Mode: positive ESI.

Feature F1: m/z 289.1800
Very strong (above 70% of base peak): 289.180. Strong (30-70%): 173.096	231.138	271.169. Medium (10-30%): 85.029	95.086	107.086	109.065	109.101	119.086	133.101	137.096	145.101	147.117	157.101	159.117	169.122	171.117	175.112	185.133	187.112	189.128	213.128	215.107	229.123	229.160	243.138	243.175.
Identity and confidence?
Composition C18H25O3+; not identified further. RT = 8.7 min.
Peak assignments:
  289.180 C18H25O3+ (precursor)
  271.169 C18H23O2+ (loss of H2O)
  243.175 C17H23O+ (loss of CH2O2)
  243.138 C16H19O2+ (loss of C2H6O)
  231.138 C15H19O2+ (loss of C3H6O)
  229.123 C15H17O2+ (loss of C3H8O)
  215.107 C14H15O2+ (loss of C4H10O)
  213.128 C15H17O+ (loss of C3H8O2)
  189.128 C13H17O+ (loss of C5H8O2)
  187.112 C13H15O+ (loss of C5H10O2)
  185.133 C14H17+ (loss of C4H8O3)
  175.112 C12H15O+ (loss of C6H10O2)
  173.096 C12H13O+ (loss of C6H12O2)
  171.117 C13H15+ (loss of C5H10O3)
  169.122 C10H17O2+ (loss of C8H8O)
  159.117 C12H15+ (loss of C6H10O3)
  157.101 C12H13+ (loss of C6H12O3)
  147.117 C11H15+ (loss of C7H10O3)
  145.101 C11H13+ (loss of C7H12O3)
  137.096 C9H13O+ (loss of C9H12O2)
  133.101 C10H13+ (loss of C8H12O3)
  119.086 C9H11+ (loss of C9H14O3)
  109.101 C8H13+ (loss of C10H12O3)
  109.065 C7H9O+ (loss of C11H16O2)
  107.086 C8H11+ (loss of C10H14O3)
  95.086 C7H11+ (loss of C11H14O3)
  85.029 C4H5O2+

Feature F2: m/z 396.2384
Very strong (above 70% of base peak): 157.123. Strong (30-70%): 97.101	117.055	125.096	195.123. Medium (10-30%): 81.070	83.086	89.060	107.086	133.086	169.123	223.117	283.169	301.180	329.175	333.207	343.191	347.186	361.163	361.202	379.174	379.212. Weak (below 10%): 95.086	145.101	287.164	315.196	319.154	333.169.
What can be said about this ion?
C21H34NO6+; most likely C21H30O6 as [M+NH4]+. No structure assigned. RT = 8.7 min.
Peak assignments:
  379.212 C21H31O6+ (loss of NH3)
  361.202 C21H29O5+ (loss of H2O + NH3)
  347.186 C20H27O5+ (loss of CH7NO)
  343.191 C21H27O4+ (loss of 2 H2O + NH3)
  333.207 C20H29O4+ (loss of CH5NO2)
  333.169 C19H25O5+ (loss of C2H9NO)
  329.175 C20H25O4+ (loss of CH9NO2)
  319.154 C18H23O5+ (loss of C3H11NO)
  315.196 C20H27O3+ (loss of CH7NO3)
  301.180 C19H25O3+ (loss of C2H9NO3)
  287.164 C18H23O3+ (loss of C3H11NO3)
  283.169 C19H23O2+ (loss of C2H11NO4)
  223.117 C9H19O6+ (loss of C12H15N)
  195.123 C8H19O5+
  169.123 C10H17O2+
  157.123 C9H17O2+
  145.101 C11H13+
  125.096 C8H13O+
  117.055 C5H9O3+
  107.086 C8H11+
  97.101 C7H13+
  95.086 C7H11+
  83.086 C6H11+
  81.070 C6H9+

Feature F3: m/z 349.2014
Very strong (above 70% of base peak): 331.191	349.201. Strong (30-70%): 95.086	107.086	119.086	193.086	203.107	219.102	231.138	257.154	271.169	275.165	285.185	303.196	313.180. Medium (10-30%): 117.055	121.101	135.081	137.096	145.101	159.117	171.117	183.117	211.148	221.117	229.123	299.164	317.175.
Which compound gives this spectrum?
Composition C20H29O5+; not identified further. RT = 8.8 min.
Peak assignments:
  349.201 C20H29O5+ (precursor)
  331.191 C20H27O4+ (loss of H2O)
  317.175 C19H25O4+ (loss of CH4O)
  313.180 C20H25O3+ (loss of 2 H2O)
  303.196 C19H27O3+ (loss of CH2O2)
  299.164 C19H23O3+ (loss of CH6O2)
  285.185 C19H25O2+ (loss of CH2O2 + H2O)
  275.165 C17H23O3+ (loss of C3H6O2)
  271.169 C18H23O2+ (loss of C2H6O3)
  257.154 C17H21O2+ (loss of C3H8O3)
  231.138 C15H19O2+ (loss of C5H10O3)
  229.123 C15H17O2+ (loss of C5H12O3)
  221.117 C13H17O3+ (loss of C7H12O2)
  219.102 C13H15O3+ (loss of C7H14O2)
  211.148 C16H19+ (loss of C4H10O5)
  203.107 C13H15O2+ (loss of C7H14O3)
  193.086 C11H13O3+ (loss of C9H16O2)
  183.117 C14H15+ (loss of C6H14O5)
  171.117 C13H15+ (loss of C7H14O5)
  159.117 C12H15+ (loss of C8H14O5)
  145.101 C11H13+
  137.096 C9H13O+
  135.081 C9H11O+
  121.101 C9H13+
  119.086 C9H11+
  117.055 C5H9O3+
  107.086 C8H11+
  95.086 C7H11+

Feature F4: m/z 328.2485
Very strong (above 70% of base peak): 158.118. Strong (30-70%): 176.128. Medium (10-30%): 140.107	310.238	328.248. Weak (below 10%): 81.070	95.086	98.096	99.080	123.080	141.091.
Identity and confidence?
Level 2: C18H33NO4 | [M+H]+ | CC(C)CC1NC(=O)CCCCCCCC(C)OC(=O)CC1O. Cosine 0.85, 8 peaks. RT = 8.8 min.
Peak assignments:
  328.248 C18H34NO4+ (precursor)
  310.238 C18H32NO3+ (loss of H2O)
  176.128 C8H18NO3+ (loss of C10H16O)
  158.118 C8H16NO2+ (loss of C10H18O2)
  140.107 C8H14NO+ (loss of C10H20O3)
  123.080 C8H11O+

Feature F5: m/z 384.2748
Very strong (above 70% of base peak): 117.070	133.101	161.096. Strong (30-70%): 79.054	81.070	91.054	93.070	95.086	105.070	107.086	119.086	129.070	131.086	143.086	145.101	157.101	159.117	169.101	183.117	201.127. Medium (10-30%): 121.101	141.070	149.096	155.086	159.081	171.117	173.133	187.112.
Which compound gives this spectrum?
Composition C21H38NO5+; not identified further. RT = 8.8 min.
Peak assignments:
  201.127 C14H17O+ (loss of C7H21NO4)
  187.112 C13H15O+ (loss of C8H23NO4)
  183.117 C14H15+
  173.133 C13H17+
  171.117 C13H15+
  169.101 C13H13+
  161.096 C11H13O+
  159.117 C12H15+
  159.081 C11H11O+
  157.101 C12H13+
  155.086 C12H11+
  149.096 C10H13O+
  145.101 C11H13+
  143.086 C11H11+
  141.070 C11H9+
  133.101 C10H13+
  131.086 C10H11+
  129.070 C10H9+
  121.101 C9H13+
  119.086 C9H11+
  117.070 C9H9+
  107.086 C8H11+
  105.070 C8H9+
  95.086 C7H11+
  93.070 C7H9+
  91.054 C7H7+
  81.070 C6H9+
  79.054 C6H7+

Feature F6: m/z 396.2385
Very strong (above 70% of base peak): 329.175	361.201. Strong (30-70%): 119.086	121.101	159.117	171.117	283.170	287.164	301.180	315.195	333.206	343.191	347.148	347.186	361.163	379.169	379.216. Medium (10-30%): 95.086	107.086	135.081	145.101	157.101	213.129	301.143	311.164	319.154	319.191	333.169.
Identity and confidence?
C21H34NO6+; most likely C21H30O6 as [M+NH4]+. No structure assigned. RT = 8.9 min.
Peak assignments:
  361.201 C21H29O5+ (loss of H2O + NH3)
  347.186 C20H27O5+ (loss of CH7NO)
  343.191 C21H27O4+ (loss of 2 H2O + NH3)
  333.206 C20H29O4+ (loss of CH5NO2)
  333.169 C19H25O5+ (loss of C2H9NO)
  329.175 C20H25O4+ (loss of CH9NO2)
  319.191 C19H27O4+ (loss of C2H7NO2)
  319.154 C18H23O5+ (loss of C3H11NO)
  315.195 C20H27O3+ (loss of CH7NO3)
  311.164 C20H23O3+ (loss of CH11NO3)
  301.180 C19H25O3+ (loss of C2H9NO3)
  301.143 C18H21O4+ (loss of C3H13NO2)
  287.164 C18H23O3+ (loss of C3H11NO3)
  283.170 C19H23O2+ (loss of C2H11NO4)
  213.129 C15H17O+ (loss of C6H17NO5)
  171.117 C13H15+
  159.117 C12H15+
  157.101 C12H13+
  145.101 C11H13+
  135.081 C9H11O+
  121.101 C9H13+
  119.086 C9H11+
  107.086 C8H11+
  95.086 C7H11+

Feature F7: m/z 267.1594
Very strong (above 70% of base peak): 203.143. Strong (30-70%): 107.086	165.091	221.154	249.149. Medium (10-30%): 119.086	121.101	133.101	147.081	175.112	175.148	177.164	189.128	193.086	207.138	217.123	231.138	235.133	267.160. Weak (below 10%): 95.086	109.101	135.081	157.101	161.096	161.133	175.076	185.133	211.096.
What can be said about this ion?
Composition C15H23O4+; not identified further. Likely class: Prenol lipids. RT = 8.9 min.
Peak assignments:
  267.160 C15H23O4+ (precursor)
  249.149 C15H21O3+ (loss of H2O)
  235.133 C14H19O3+ (loss of CH4O)
  231.138 C15H19O2+ (loss of 2 H2O)
  221.154 C14H21O2+ (loss of CH2O2)
  217.123 C14H17O2+ (loss of CH6O2)
  211.096 C11H15O4+ (loss of C4H8)
  207.138 C13H19O2+ (loss of C2H4O2)
  203.143 C14H19O+ (loss of CH2O2 + H2O)
  193.086 C11H13O3+ (loss of C4H10O)
  189.128 C13H17O+ (loss of C2H6O3)
  185.133 C14H17+ (loss of CH6O4)
  177.164 C13H21+ (loss of C2H2O4)
  175.148 C13H19+ (loss of C2H4O4)
  175.112 C12H15O+ (loss of C3H8O3)
  165.091 C10H13O2+ (loss of C5H10O2)
  161.133 C12H17+ (loss of C3H6O4)
  161.096 C11H13O+ (loss of C4H10O3)
  157.101 C12H13+ (loss of C3H10O4)
  147.081 C10H11O+ (loss of C5H12O3)
  135.081 C9H11O+ (loss of C6H12O3)
  133.101 C10H13+ (loss of C5H10O4)
  121.101 C9H13+ (loss of C6H10O4)
  119.086 C9H11+ (loss of C6H12O4)
  109.101 C8H13+ (loss of C7H10O4)
  107.086 C8H11+ (loss of C7H12O4)
  95.086 C7H11+ (loss of C8H12O4)

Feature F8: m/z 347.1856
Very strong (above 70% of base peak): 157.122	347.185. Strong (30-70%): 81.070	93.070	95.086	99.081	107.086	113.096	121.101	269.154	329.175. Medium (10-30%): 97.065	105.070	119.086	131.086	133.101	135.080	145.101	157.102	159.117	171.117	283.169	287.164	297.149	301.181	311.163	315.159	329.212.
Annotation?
Composition C20H27O5+; not identified further. RT = 8.9 min.
Peak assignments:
  347.185 C20H27O5+ (precursor)
  329.175 C20H25O4+ (loss of H2O)
  315.159 C19H23O4+ (loss of CH4O)
  301.181 C19H25O3+ (loss of CH2O2)
  297.149 C19H21O3+ (loss of CH6O2)
  287.164 C18H23O3+ (loss of C2H4O2)
  283.169 C19H23O2+ (loss of CH2O2 + H2O)
  269.154 C18H21O2+ (loss of C2H6O3)
  171.117 C13H15+ (loss of C7H12O5)
  159.117 C12H15+ (loss of C8H12O5)
  157.122 C9H17O2+ (loss of C11H10O3)
  157.102 C12H13+ (loss of C8H14O5)
  145.101 C11H13+
  135.080 C9H11O+
  133.101 C10H13+
  131.086 C10H11+
  121.101 C9H13+
  119.086 C9H11+
  113.096 C7H13O+
  107.086 C8H11+
  105.070 C8H9+
  99.081 C6H11O+
  97.065 C6H9O+
  95.086 C7H11+
  93.070 C7H9+
  81.070 C6H9+

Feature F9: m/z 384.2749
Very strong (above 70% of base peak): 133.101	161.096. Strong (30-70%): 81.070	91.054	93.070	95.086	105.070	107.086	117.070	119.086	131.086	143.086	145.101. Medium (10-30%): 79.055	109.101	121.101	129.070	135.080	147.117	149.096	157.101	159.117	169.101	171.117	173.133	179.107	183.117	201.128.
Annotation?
C21H38NO5+; most likely C21H34O5 as [M+NH4]+. No structure assigned. RT = 8.9 min.
Peak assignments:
  201.128 C14H17O+ (loss of C7H21NO4)
  183.117 C14H15+
  179.107 C11H15O2+
  173.133 C13H17+
  171.117 C13H15+
  169.101 C13H13+
  161.096 C11H13O+
  159.117 C12H15+
  157.101 C12H13+
  149.096 C10H13O+
  147.117 C11H15+
  145.101 C11H13+
  143.086 C11H11+
  135.080 C9H11O+
  133.101 C10H13+
  131.086 C10H11+
  129.070 C10H9+
  121.101 C9H13+
  119.086 C9H11+
  117.070 C9H9+
  109.101 C8H13+
  107.086 C8H11+
  105.070 C8H9+
  95.086 C7H11+
  93.070 C7H9+
  91.054 C7H7+
  81.070 C6H9+
  79.055 C6H7+

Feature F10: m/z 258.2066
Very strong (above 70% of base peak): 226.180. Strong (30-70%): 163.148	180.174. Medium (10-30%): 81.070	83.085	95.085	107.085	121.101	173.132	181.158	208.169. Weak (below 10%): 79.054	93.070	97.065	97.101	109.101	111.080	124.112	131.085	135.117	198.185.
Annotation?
Composition C14H28NO3+; not identified further. Likely class: Fatty Acyls. RT = 8.9 min.
Peak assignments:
  226.180 C13H24NO2+ (loss of CH4O)
  208.169 C13H22NO+ (loss of CH6O2)
  198.185 C12H24NO+ (loss of C2H4O2)
  181.158 C12H21O+ (loss of C2H7NO2)
  180.174 C12H22N+ (loss of C2H6O3)
  173.132 C13H17+ (loss of CH11NO3)
  163.148 C12H19+ (loss of C2H9NO3)
  121.101 C9H13+ (loss of C5H15NO3)
  111.080 C7H11O+ (loss of C7H17NO2)
  107.085 C8H11+ (loss of C6H17NO3)
  97.101 C7H13+ (loss of C7H15NO3)
  97.065 C6H9O+ (loss of C8H19NO2)
  95.085 C7H11+ (loss of C7H17NO3)
  93.070 C7H9+ (loss of C7H19NO3)
  83.085 C6H11+ (loss of C8H17NO3)
  81.070 C6H9+ (loss of C8H19NO3)

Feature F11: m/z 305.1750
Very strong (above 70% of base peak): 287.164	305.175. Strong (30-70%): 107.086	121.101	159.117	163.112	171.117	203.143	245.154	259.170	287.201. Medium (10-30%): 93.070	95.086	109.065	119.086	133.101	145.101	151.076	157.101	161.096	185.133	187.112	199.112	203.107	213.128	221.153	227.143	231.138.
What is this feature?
Composition C18H25O4+; not identified further. RT = 9.0 min.
Peak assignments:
  305.175 C18H25O4+ (precursor)
  287.164 C18H23O3+ (loss of H2O)
  259.170 C17H23O2+ (loss of CH2O2)
  245.154 C16H21O2+ (loss of C2H4O2)
  231.138 C15H19O2+ (loss of C3H6O2)
  227.143 C16H19O+ (loss of C2H6O3)
  221.153 C14H21O2+ (loss of C4H4O2)
  213.128 C15H17O+ (loss of C3H8O3)
  203.143 C14H19O+ (loss of C4H6O3)
  203.107 C13H15O2+ (loss of C5H10O2)
  199.112 C14H15O+ (loss of C4H10O3)
  187.112 C13H15O+ (loss of C5H10O3)
  185.133 C14H17+ (loss of C4H8O4)
  171.117 C13H15+ (loss of C5H10O4)
  163.112 C11H15O+ (loss of C7H10O3)
  161.096 C11H13O+ (loss of C7H12O3)
  159.117 C12H15+ (loss of C6H10O4)
  157.101 C12H13+ (loss of C6H12O4)
  151.076 C9H11O2+ (loss of C9H14O2)
  145.101 C11H13+ (loss of C7H12O4)
  133.101 C10H13+ (loss of C8H12O4)
  121.101 C9H13+ (loss of C9H12O4)
  119.086 C9H11+ (loss of C9H14O4)
  109.065 C7H9O+ (loss of C11H16O3)
  107.086 C8H11+ (loss of C10H14O4)
  95.086 C7H11+
  93.070 C7H9+

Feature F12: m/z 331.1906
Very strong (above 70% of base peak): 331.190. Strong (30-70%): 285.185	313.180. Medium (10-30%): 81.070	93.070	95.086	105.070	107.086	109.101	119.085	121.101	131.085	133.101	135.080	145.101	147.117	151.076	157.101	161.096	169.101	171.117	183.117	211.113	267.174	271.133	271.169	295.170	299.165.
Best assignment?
Composition C20H27O4+; not identified further. RT = 9.0 min.
Peak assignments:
  331.190 C20H27O4+ (precursor)
  313.180 C20H25O3+ (loss of H2O)
  299.165 C19H23O3+ (loss of CH4O)
  295.170 C20H23O2+ (loss of 2 H2O)
  285.185 C19H25O2+ (loss of CH2O2)
  271.169 C18H23O2+ (loss of C2H4O2)
  271.133 C17H19O3+ (loss of C3H8O)
  267.174 C19H23O+ (loss of CH2O2 + H2O)
  183.117 C14H15+ (loss of C6H12O4)
  171.117 C13H15+ (loss of C7H12O4)
  169.101 C13H13+ (loss of C7H14O4)
  161.096 C11H13O+ (loss of C9H14O3)
  157.101 C12H13+ (loss of C8H14O4)
  151.076 C9H11O2+ (loss of C11H16O2)
  147.117 C11H15+ (loss of C9H12O4)
  145.101 C11H13+ (loss of C9H14O4)
  135.080 C9H11O+ (loss of C11H16O3)
  133.101 C10H13+ (loss of C10H14O4)
  131.085 C10H11+
  121.101 C9H13+
  119.085 C9H11+
  109.101 C8H13+
  107.086 C8H11+
  105.070 C8H9+
  95.086 C7H11+
  93.070 C7H9+
  81.070 C6H9+

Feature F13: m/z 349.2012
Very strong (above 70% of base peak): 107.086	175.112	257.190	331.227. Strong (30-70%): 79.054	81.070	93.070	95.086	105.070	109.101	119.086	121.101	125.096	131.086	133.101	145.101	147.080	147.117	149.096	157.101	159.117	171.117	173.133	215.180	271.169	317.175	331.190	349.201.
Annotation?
Composition C20H29O5+; not identified further. RT = 9.1 min.
Peak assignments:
  349.201 C20H29O5+ (precursor)
  331.190 C20H27O4+ (loss of H2O)
  317.175 C19H25O4+ (loss of CH4O)
  271.169 C18H23O2+ (loss of C2H6O3)
  257.190 C18H25O+ (loss of C2H4O4)
  215.180 C16H23+ (loss of C4H6O5)
  175.112 C12H15O+ (loss of C8H14O4)
  173.133 C13H17+ (loss of C7H12O5)
  171.117 C13H15+ (loss of C7H14O5)
  159.117 C12H15+ (loss of C8H14O5)
  157.101 C12H13+ (loss of C8H16O5)
  149.096 C10H13O+
  147.117 C11H15+
  147.080 C10H11O+
  145.101 C11H13+
  133.101 C10H13+
  131.086 C10H11+
  125.096 C8H13O+
  121.101 C9H13+
  119.086 C9H11+
  109.101 C8H13+
  107.086 C8H11+
  105.070 C8H9+
  95.086 C7H11+
  93.070 C7H9+
  81.070 C6H9+
  79.054 C6H7+

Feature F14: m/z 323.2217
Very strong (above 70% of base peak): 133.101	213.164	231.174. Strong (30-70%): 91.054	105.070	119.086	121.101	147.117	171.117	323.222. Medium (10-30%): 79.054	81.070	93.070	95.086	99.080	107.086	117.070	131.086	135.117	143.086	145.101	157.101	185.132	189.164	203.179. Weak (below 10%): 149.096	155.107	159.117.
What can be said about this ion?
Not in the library, but it fragments like Dihydrotestosterone (CC12CCC3C(CCC4CC(=O)CCC43C)C1CCC2O) offset by +31.9898 = +O2. So [M+H]+ of C19H30O4. The formula is firmer than the structure. RT = 9.1 min.
Peak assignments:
  323.222 C19H31O4+ (precursor)
  213.164 C16H21+ (loss of C3H10O4)
  203.179 C15H23+ (loss of C4H8O4)
  189.164 C14H21+ (loss of C5H10O4)
  171.117 C13H15+ (loss of C6H16O4)
  159.117 C12H15+ (loss of C7H16O4)
  157.101 C12H13+ (loss of C7H18O4)
  155.107 C9H15O2+ (loss of C10H16O2)
  147.117 C11H15+ (loss of C8H16O4)
  145.101 C11H13+ (loss of C8H18O4)
  143.086 C11H11+ (loss of C8H20O4)
  135.117 C10H15+ (loss of C9H16O4)
  133.101 C10H13+ (loss of C9H18O4)
  131.086 C10H11+ (loss of C9H20O4)
  121.101 C9H13+
  119.086 C9H11+
  117.070 C9H9+
  107.086 C8H11+
  105.070 C8H9+
  99.080 C6H11O+
  95.086 C7H11+
  93.070 C7H9+
  91.054 C7H7+
  81.070 C6H9+
  79.054 C6H7+

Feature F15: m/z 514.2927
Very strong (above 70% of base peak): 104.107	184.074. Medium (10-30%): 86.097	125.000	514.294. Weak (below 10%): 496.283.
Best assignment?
lysophosphatidylcholine; LPC 18:5; C26H44NO7P; [M+H]+. RT = 9.3 min.
Peak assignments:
  514.294 C26H45NO7P+ (precursor)
  496.283 C26H43NO6P+ (loss of H2O)
  184.074 C5H15NO4P+
  125.000 C2H6O4P+
  104.107 C5H14NO+
  86.097 C5H12N+

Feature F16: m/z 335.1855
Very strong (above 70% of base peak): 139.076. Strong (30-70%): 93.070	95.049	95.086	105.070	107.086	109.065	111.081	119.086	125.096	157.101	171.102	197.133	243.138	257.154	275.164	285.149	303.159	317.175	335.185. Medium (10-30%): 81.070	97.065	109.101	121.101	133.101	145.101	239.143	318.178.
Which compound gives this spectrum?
Composition C19H27O5+; not identified further. RT = 9.3 min.
Peak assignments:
  335.185 C19H27O5+ (precursor)
  317.175 C19H25O4+ (loss of H2O)
  303.159 C18H23O4+ (loss of CH4O)
  285.149 C18H21O3+ (loss of CH6O2)
  275.164 C17H23O3+ (loss of C2H4O2)
  257.154 C17H21O2+ (loss of C2H6O3)
  243.138 C16H19O2+ (loss of C3H8O3)
  239.143 C17H19O+ (loss of C2H8O4)
  197.133 C15H17+ (loss of C4H10O5)
  171.102 C9H15O3+ (loss of C10H12O2)
  157.101 C12H13+ (loss of C7H14O5)
  145.101 C11H13+ (loss of C8H14O5)
  139.076 C8H11O2+ (loss of C11H16O3)
  133.101 C10H13+
  125.096 C8H13O+
  121.101 C9H13+
  119.086 C9H11+
  111.081 C7H11O+
  109.101 C8H13+
  109.065 C7H9O+
  107.086 C8H11+
  105.070 C8H9+
  97.065 C6H9O+
  95.086 C7H11+
  95.049 C6H7O+
  93.070 C7H9+
  81.070 C6H9+

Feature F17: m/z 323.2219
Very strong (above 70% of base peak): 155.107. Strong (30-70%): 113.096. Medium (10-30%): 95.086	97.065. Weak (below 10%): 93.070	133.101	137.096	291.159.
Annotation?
Ion formula probably C19H31O4+. RT = 9.3 min.
Peak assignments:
  155.107 C9H15O2+ (loss of C10H16O2)
  113.096 C7H13O+
  97.065 C6H9O+
  95.086 C7H11+
  93.070 C7H9+

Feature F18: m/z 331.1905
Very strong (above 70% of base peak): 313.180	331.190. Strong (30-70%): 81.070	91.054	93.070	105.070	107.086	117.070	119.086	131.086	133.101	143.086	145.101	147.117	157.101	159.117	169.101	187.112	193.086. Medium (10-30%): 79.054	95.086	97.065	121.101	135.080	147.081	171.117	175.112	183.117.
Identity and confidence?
Composition C20H27O4+; not identified further. RT = 9.3 min.
Peak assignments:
  331.190 C20H27O4+ (precursor)
  313.180 C20H25O3+ (loss of H2O)
  193.086 C11H13O3+ (loss of C9H14O)
  187.112 C13H15O+ (loss of C7H12O3)
  183.117 C14H15+ (loss of C6H12O4)
  175.112 C12H15O+ (loss of C8H12O3)
  171.117 C13H15+ (loss of C7H12O4)
  169.101 C13H13+ (loss of C7H14O4)
  159.117 C12H15+ (loss of C8H12O4)
  157.101 C12H13+ (loss of C8H14O4)
  147.117 C11H15+ (loss of C9H12O4)
  147.081 C10H11O+ (loss of C10H16O3)
  145.101 C11H13+ (loss of C9H14O4)
  143.086 C11H11+ (loss of C9H16O4)
  135.080 C9H11O+ (loss of C11H16O3)
  133.101 C10H13+ (loss of C10H14O4)
  131.086 C10H11+
  121.101 C9H13+
  119.086 C9H11+
  117.070 C9H9+
  107.086 C8H11+
  105.070 C8H9+
  97.065 C6H9O+
  95.086 C7H11+
  93.070 C7H9+
  91.054 C7H7+
  81.070 C6H9+
  79.054 C6H7+

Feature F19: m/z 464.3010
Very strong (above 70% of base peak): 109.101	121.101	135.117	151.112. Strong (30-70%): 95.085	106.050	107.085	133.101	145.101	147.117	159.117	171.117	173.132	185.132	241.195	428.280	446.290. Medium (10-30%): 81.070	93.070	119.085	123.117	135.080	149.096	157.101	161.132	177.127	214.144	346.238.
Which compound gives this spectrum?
Composition C26H42NO6+; not identified further. RT = 9.4 min.
Peak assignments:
  446.290 C26H40NO5+ (loss of H2O)
  428.280 C26H38NO4+ (loss of 2 H2O)
  346.238 C21H32NO3+ (loss of C5H10O3)
  241.195 C18H25+
  214.144 C11H20NO3+
  185.132 C14H17+
  177.127 C12H17O+
  173.132 C13H17+
  171.117 C13H15+
  161.132 C12H17+
  159.117 C12H15+
  157.101 C12H13+
  151.112 C10H15O+
  149.096 C10H13O+
  147.117 C11H15+
  145.101 C11H13+
  135.117 C10H15+
  135.080 C9H11O+
  133.101 C10H13+
  123.117 C9H15+
  121.101 C9H13+
  119.085 C9H11+
  109.101 C8H13+
  107.085 C8H11+
  106.050 C3H8NO3+
  95.085 C7H11+
  93.070 C7H9+
  81.070 C6H9+

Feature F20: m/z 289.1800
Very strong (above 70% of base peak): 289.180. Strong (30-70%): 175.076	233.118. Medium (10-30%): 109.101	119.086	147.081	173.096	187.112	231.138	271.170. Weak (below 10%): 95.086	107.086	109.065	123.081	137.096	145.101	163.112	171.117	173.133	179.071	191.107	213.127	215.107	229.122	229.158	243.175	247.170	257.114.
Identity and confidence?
Composition C18H25O3+; not identified further. Likely class: Prenol lipids. Possibly formed in the source. RT = 9.5 min.
Peak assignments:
  289.180 C18H25O3+ (precursor)
  271.170 C18H23O2+ (loss of H2O)
  247.170 C16H23O2+ (loss of C2H2O)
  243.175 C17H23O+ (loss of CH2O2)
  233.118 C14H17O3+ (loss of C4H8)
  231.138 C15H19O2+ (loss of C3H6O)
  229.158 C16H21O+ (loss of C2H4O2)
  229.122 C15H17O2+ (loss of C3H8O)
  215.107 C14H15O2+ (loss of C4H10O)
  213.127 C15H17O+ (loss of C3H8O2)
  191.107 C12H15O2+ (loss of C6H10O)
  187.112 C13H15O+ (loss of C5H10O2)
  179.071 C10H11O3+ (loss of C8H14)
  175.076 C11H11O2+ (loss of C7H14O)
  173.133 C13H17+ (loss of C5H8O3)
  173.096 C12H13O+ (loss of C6H12O2)
  171.117 C13H15+ (loss of C5H10O3)
  163.112 C11H15O+ (loss of C7H10O2)
  147.081 C10H11O+ (loss of C8H14O2)
  145.101 C11H13+ (loss of C7H12O3)
  137.096 C9H13O+ (loss of C9H12O2)
  123.081 C8H11O+ (loss of C10H14O2)
  119.086 C9H11+ (loss of C9H14O3)
  109.101 C8H13+ (loss of C10H12O3)
  109.065 C7H9O+ (loss of C11H16O2)
  107.086 C8H11+ (loss of C10H14O3)
  95.086 C7H11+ (loss of C11H14O3)

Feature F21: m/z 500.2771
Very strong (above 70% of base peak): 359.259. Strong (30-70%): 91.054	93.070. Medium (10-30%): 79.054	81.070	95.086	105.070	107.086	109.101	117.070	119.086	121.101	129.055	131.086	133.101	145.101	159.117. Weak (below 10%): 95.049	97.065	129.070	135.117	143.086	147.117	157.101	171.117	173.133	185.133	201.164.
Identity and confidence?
Lipid: LPE 20:5 (C25H42NO7P, [M+H]+). RT = 9.5 min.
Peak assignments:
  359.259 C23H35O3+ (loss of C2H8NO4P)
  201.164 C15H21+
  185.133 C14H17+
  173.133 C13H17+
  171.117 C13H15+
  159.117 C12H15+
  157.101 C12H13+
  147.117 C11H15+
  145.101 C11H13+
  143.086 C11H11+
  135.117 C10H15+
  133.101 C10H13+
  131.086 C10H11+
  129.070 C10H9+
  129.055 C6H9O3+
  121.101 C9H13+
  119.086 C9H11+
  117.070 C9H9+
  109.101 C8H13+
  107.086 C8H11+
  105.070 C8H9+
  97.065 C6H9O+
  95.086 C7H11+
  95.049 C6H7O+
  93.070 C7H9+
  91.054 C7H7+
  81.070 C6H9+
  79.054 C6H7+

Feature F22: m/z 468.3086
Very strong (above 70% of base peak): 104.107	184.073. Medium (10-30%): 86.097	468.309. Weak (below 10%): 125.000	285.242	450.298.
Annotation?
lysophosphatidylcholine; LPC 14:0; C22H46NO7P; [M+H]+. RT = 9.5 min.
Peak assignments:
  468.309 C22H47NO7P+ (precursor)
  450.298 C22H45NO6P+ (loss of H2O)
  184.073 C5H15NO4P+
  125.000 C2H6O4P+
  104.107 C5H14NO+
  86.097 C5H12N+

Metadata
Source given for the study: Ocean Environmental Samples
Acquired on: Q Exactive
Study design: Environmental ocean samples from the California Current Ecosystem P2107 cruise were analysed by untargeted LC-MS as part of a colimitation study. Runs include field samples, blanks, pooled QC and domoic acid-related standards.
Method: Q Exactive
Project: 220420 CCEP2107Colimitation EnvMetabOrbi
